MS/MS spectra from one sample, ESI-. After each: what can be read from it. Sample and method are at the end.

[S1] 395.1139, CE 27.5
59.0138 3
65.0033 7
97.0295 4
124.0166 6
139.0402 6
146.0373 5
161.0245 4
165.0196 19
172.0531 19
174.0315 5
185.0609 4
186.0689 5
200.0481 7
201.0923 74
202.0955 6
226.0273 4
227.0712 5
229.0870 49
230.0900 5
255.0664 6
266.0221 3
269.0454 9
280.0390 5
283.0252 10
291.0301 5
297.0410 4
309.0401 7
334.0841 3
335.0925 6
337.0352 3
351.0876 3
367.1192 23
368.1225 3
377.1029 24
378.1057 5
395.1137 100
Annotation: Likely formula C22H20O7 ([M-H]-, ion C22H19O7-).
Peak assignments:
- 59.0138 C2H3O2-
- 65.0033 C4HO-
- 97.0295 C5H5O2-
- 139.0402 C7H7O3-
- 161.0245 C9H5O3-
- 165.0196 C8H5O4-
- 172.0531 C11H8O2-•
- 185.0609 C12H9O2-
- 201.0923 C13H13O2-
- 227.0712 C14H11O3-
- 229.0870 C14H13O3-
- 255.0664 C15H11O4-
- 269.0454 C15H9O5-
- 297.0410 C16H9O6- (C6H10O lost)
- 335.0925 C20H15O5- (C2H4O2 lost)
- 367.1192 C21H19O6- (CO lost)
- 377.1029 C22H17O6- (H2O lost)
- 395.1137 C22H19O7- precursor

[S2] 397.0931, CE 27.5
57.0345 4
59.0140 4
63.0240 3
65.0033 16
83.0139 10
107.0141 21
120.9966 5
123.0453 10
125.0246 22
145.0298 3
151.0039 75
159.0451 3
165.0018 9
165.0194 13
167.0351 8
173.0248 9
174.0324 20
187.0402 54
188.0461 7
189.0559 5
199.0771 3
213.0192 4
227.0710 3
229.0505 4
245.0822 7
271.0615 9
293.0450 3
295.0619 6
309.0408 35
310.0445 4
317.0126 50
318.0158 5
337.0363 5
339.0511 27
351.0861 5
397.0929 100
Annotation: The ion is C21H17O8-.
Peak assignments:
- 57.0345 C3H5O-
- 59.0140 C2H3O2-
- 63.0240 C5H3-
- 65.0033 C4HO-
- 83.0139 C4H3O2-
- 123.0453 C7H7O2-
- 125.0246 C6H5O3-
- 145.0298 C9H5O2-
- 165.0194 C8H5O4-
- 167.0351 C8H7O4-
- 174.0324 C10H6O3-•
- 187.0402 C11H7O3-
- 189.0559 C11H9O3-
- 199.0771 C13H11O2-
- 227.0710 C14H11O3-
- 229.0505 C13H9O4-
- 245.0822 C14H13O4-
- 271.0615 C15H11O5-
- 295.0619 C17H11O5-
- 309.0408 C17H9O6- (C4H8O2 lost)
- 339.0511 C18H11O7- (C3H6O lost)
- 397.0929 C21H17O8- precursor

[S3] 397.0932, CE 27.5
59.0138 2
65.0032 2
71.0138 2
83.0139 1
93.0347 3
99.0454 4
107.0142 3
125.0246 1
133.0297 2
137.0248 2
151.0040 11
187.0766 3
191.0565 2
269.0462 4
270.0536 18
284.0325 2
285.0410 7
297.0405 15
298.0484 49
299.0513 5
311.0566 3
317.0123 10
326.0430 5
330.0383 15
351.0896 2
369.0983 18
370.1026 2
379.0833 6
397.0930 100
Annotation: The ion is C21H17O8-.
Peak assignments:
- 65.0032 C4HO-
- 71.0138 C3H3O2-
- 93.0347 C6H5O-
- 99.0454 C5H7O2-
- 133.0297 C8H5O2-
- 187.0766 C12H11O2-
- 269.0462 C15H9O5-
- 270.0536 C15H10O5-•
- 285.0410 C15H9O6-
- 297.0405 C16H9O6-
- 298.0484 C16H10O6-•
- 311.0566 C17H11O6- (C4H6O2 lost)
- 326.0430 C17H10O7-•
- 330.0383 C16H10O8-•
- 369.0983 C20H17O7- (CO lost)
- 379.0833 C21H15O7- (H2O lost)
- 397.0930 C21H17O8- precursor

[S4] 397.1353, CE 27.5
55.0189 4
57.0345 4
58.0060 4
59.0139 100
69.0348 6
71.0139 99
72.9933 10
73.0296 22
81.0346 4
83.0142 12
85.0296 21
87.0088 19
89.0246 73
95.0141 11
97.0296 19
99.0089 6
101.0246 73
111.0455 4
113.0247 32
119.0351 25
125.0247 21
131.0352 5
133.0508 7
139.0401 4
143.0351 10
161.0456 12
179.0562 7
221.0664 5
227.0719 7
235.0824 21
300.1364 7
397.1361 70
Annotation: The ion is C15H25O12-.
Peak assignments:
- 55.0189 C3H3O-
- 59.0139 C2H3O2-
- 69.0348 C4H5O-
- 71.0139 C3H3O2-
- 72.9933 C2HO3-
- 73.0296 C3H5O2-
- 83.0142 C4H3O2-
- 85.0296 C4H5O2-
- 87.0088 C3H3O3-
- 89.0246 C3H5O3-
- 95.0141 C5H3O2-
- 97.0296 C5H5O2-
- 99.0089 C4H3O3-
- 101.0246 C4H5O3-
- 113.0247 C5H5O3-
- 119.0351 C4H7O4-
- 125.0247 C6H5O3-
- 131.0352 C5H7O4-
- 133.0508 C5H9O4-
- 139.0401 C7H7O3-
- 143.0351 C6H7O4-
- 161.0456 C6H9O5-
- 179.0562 C6H11O6-
- 221.0664 C8H13O7-
- 235.0824 C9H15O7-
- 397.1361 C15H25O12- precursor

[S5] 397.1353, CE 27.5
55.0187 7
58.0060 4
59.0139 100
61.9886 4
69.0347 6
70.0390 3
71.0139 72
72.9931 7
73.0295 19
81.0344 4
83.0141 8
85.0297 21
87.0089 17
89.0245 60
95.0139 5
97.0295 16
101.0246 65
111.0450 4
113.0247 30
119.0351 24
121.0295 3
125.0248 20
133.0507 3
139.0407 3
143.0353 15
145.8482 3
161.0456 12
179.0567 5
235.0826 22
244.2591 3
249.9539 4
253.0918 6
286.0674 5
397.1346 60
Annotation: The ion is C15H25O12-.
Peak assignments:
- 55.0187 C3H3O-
- 59.0139 C2H3O2-
- 69.0347 C4H5O-
- 71.0139 C3H3O2-
- 72.9931 C2HO3-
- 73.0295 C3H5O2-
- 81.0344 C5H5O-
- 83.0141 C4H3O2-
- 85.0297 C4H5O2-
- 87.0089 C3H3O3-
- 89.0245 C3H5O3-
- 95.0139 C5H3O2-
- 97.0295 C5H5O2-
- 101.0246 C4H5O3-
- 113.0247 C5H5O3-
- 119.0351 C4H7O4-
- 125.0248 C6H5O3-
- 143.0353 C6H7O4-
- 161.0456 C6H9O5-
- 179.0567 C6H11O6-
- 235.0826 C9H15O7-
- 397.1346 C15H25O12- precursor

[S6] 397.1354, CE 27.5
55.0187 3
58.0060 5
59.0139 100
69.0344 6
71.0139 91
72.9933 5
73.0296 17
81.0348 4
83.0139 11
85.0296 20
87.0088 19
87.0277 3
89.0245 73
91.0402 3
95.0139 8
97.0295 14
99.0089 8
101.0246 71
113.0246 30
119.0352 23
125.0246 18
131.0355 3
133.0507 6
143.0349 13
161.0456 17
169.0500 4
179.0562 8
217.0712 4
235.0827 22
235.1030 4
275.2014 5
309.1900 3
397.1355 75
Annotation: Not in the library, but it fragments like Palatinose (O=C(CO)C(O)C(O)C(O)COC1OC(CO)C(O)C(O)C1O) offset by +56.0262 = +C3H4O. Likely C15H26O12, observed as [M-H]-. The link is tentative.
Peak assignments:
- 55.0187 C3H3O-
- 59.0139 C2H3O2-
- 71.0139 C3H3O2-
- 72.9933 C2HO3-
- 73.0296 C3H5O2-
- 83.0139 C4H3O2-
- 85.0296 C4H5O2-
- 87.0088 C3H3O3-
- 89.0245 C3H5O3-
- 95.0139 C5H3O2-
- 97.0295 C5H5O2-
- 99.0089 C4H3O3-
- 101.0246 C4H5O3-
- 113.0246 C5H5O3-
- 119.0352 C4H7O4-
- 125.0246 C6H5O3-
- 131.0355 C5H7O4-
- 143.0349 C6H7O4-
- 161.0456 C6H9O5-
- 179.0562 C6H11O6-
- 235.0827 C9H15O7-
- 397.1355 C15H25O12- precursor

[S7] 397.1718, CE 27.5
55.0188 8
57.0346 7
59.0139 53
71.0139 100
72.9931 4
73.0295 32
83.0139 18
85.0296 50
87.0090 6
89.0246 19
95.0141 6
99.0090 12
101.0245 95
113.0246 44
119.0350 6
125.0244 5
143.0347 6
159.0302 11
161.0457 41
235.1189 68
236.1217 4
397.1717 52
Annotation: The ion is C16H29O11-.
Peak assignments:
- 55.0188 C3H3O-
- 57.0346 C3H5O-
- 59.0139 C2H3O2-
- 71.0139 C3H3O2-
- 72.9931 C2HO3-
- 73.0295 C3H5O2-
- 83.0139 C4H3O2-
- 85.0296 C4H5O2-
- 87.0090 C3H3O3-
- 89.0246 C3H5O3-
- 95.0141 C5H3O2-
- 99.0090 C4H3O3-
- 101.0245 C4H5O3-
- 113.0246 C5H5O3-
- 119.0350 C4H7O4-
- 125.0244 C6H5O3-
- 143.0347 C6H7O4-
- 159.0302 C6H7O5-
- 161.0457 C6H9O5-
- 235.1189 C10H19O6-
- 397.1717 C16H29O11- precursor

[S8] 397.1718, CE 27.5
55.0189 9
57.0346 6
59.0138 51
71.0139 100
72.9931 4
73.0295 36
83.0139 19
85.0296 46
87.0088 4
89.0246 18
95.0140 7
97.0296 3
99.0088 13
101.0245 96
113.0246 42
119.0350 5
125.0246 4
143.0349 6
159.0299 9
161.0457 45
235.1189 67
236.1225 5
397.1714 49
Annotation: The ion is C16H29O11-.
Peak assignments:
- 55.0189 C3H3O-
- 57.0346 C3H5O-
- 59.0138 C2H3O2-
- 71.0139 C3H3O2-
- 73.0295 C3H5O2-
- 83.0139 C4H3O2-
- 85.0296 C4H5O2-
- 87.0088 C3H3O3-
- 89.0246 C3H5O3-
- 95.0140 C5H3O2-
- 99.0088 C4H3O3-
- 101.0245 C4H5O3-
- 113.0246 C5H5O3-
- 119.0350 C4H7O4-
- 125.0246 C6H5O3-
- 143.0349 C6H7O4-
- 159.0299 C6H7O5-
- 161.0457 C6H9O5-
- 235.1189 C10H19O6-
- 397.1714 C16H29O11- precursor

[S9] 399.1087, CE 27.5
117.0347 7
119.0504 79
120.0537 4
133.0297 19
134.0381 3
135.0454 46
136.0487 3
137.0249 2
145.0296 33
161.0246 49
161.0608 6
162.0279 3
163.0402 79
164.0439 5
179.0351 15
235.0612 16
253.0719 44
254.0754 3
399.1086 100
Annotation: The ion is C21H19O8-.
Peak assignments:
- 117.0347 C8H5O-
- 119.0504 C8H7O-
- 133.0297 C8H5O2-
- 135.0454 C8H7O2-
- 145.0296 C9H5O2-
- 161.0246 C9H5O3-
- 161.0608 C10H9O2-
- 163.0402 C9H7O3-
- 179.0351 C9H7O4-
- 235.0612 C12H11O5-
- 253.0719 C12H13O6-
- 399.1086 C21H19O8- precursor

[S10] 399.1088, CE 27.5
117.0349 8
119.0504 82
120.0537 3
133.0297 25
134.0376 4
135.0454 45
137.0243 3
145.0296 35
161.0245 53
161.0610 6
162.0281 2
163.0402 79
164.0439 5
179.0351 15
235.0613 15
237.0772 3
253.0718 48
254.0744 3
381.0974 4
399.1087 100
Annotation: The ion is C21H19O8-.
Peak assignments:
- 117.0349 C8H5O-
- 119.0504 C8H7O-
- 133.0297 C8H5O2-
- 135.0454 C8H7O2-
- 145.0296 C9H5O2-
- 161.0245 C9H5O3-
- 161.0610 C10H9O2-
- 163.0402 C9H7O3-
- 179.0351 C9H7O4-
- 235.0613 C12H11O5-
- 253.0718 C12H13O6-
- 399.1087 C21H19O8- precursor

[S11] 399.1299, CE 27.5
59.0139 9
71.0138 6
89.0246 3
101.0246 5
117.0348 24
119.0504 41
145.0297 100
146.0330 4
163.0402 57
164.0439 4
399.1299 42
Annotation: Likely formula C18H24O10 ([M-H]-, ion C18H23O10-). Likely class: Glycerolipids.
Peak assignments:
- 59.0139 C2H3O2-
- 71.0138 C3H3O2-
- 101.0246 C4H5O3-
- 117.0348 C8H5O-
- 119.0504 C8H7O-
- 145.0297 C9H5O2-
- 163.0402 C9H7O3-
- 399.1299 C18H23O10- precursor

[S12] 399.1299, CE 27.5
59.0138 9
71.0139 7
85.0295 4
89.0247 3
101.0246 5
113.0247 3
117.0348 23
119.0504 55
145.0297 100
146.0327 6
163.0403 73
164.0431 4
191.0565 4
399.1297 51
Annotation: Likely formula C18H24O10 ([M-H]-, ion C18H23O10-). Likely class: Glycerolipids.
Peak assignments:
- 59.0138 C2H3O2-
- 71.0139 C3H3O2-
- 101.0246 C4H5O3-
- 117.0348 C8H5O-
- 119.0504 C8H7O-
- 145.0297 C9H5O2-
- 163.0403 C9H7O3-
- 191.0565 C7H11O6-
- 399.1297 C18H23O10- precursor

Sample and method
Organism listed for the study: Juncus setchuensis
Instrument: Q Exactive
Data set: Reference metabolome of Juncus setchuensis, several tissues, redundant spectra removed
